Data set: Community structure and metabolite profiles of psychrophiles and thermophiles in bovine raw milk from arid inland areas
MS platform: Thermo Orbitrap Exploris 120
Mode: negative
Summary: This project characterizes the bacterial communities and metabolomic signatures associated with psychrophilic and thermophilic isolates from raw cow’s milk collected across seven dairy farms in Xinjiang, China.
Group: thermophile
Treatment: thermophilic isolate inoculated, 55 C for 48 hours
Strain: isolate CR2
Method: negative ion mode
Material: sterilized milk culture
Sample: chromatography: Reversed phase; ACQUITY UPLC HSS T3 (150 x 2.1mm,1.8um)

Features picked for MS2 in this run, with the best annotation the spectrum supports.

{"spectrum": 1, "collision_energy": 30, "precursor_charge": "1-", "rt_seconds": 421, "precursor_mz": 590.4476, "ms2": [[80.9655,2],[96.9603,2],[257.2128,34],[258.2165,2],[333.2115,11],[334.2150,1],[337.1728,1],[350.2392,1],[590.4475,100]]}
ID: Ion formula C32H64NO6S-; adduct and structure open. Likely class: Fatty Acyls.
Annotated peaks: m/z 80.9655 HO3S-; m/z 96.9603 HO4S-; m/z 257.2128 C15H29O3-; m/z 333.2115 C17H33O4S-; m/z 590.4475 C32H64NO6S- precursor

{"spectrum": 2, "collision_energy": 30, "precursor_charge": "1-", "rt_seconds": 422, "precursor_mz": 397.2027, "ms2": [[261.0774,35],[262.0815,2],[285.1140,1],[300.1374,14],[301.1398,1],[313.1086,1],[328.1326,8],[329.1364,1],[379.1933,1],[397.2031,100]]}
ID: Ion formula C24H29O5-; adduct and structure open.
Annotated peaks: m/z 261.0774 C14H13O5-; m/z 300.1374 C18H20O4-•; m/z 328.1326 C19H20O5-•; m/z 397.2031 C24H29O5- precursor

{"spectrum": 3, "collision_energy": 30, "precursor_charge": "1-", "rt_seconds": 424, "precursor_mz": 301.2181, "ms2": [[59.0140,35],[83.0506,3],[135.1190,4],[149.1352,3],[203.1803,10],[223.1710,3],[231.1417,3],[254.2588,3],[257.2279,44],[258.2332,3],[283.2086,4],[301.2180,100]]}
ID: Ion formula C20H29O2-; adduct and structure open.
Annotated peaks: m/z 59.0140 C2H3O2-; m/z 83.0506 C5H7O-; m/z 135.1190 C10H15-; m/z 203.1803 C15H23-; m/z 223.1710 C14H23O2-; m/z 257.2279 C19H29-; m/z 301.2180 C20H29O2- precursor

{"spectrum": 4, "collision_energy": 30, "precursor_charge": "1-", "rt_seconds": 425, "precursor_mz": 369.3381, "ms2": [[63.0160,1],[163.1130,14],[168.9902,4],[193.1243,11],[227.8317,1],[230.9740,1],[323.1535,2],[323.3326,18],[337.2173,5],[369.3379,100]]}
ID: Ion formula C23H45O3-; adduct and structure open.
Annotated peaks: m/z 163.1130 C11H15O-; m/z 323.3326 C22H43O-; m/z 369.3379 C23H45O3- precursor

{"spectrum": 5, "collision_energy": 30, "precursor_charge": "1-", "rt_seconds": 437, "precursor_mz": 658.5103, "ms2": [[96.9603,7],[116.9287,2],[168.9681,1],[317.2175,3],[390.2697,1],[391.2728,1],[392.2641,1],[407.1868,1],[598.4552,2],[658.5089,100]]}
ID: Unknown.

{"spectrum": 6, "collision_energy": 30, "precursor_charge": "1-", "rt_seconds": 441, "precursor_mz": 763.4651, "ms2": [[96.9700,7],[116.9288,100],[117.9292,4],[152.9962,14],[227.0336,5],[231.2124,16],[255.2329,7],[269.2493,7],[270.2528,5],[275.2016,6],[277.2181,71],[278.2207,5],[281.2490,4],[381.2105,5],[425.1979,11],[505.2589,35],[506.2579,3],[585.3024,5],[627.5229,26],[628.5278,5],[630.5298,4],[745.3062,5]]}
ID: No confident match or formula.
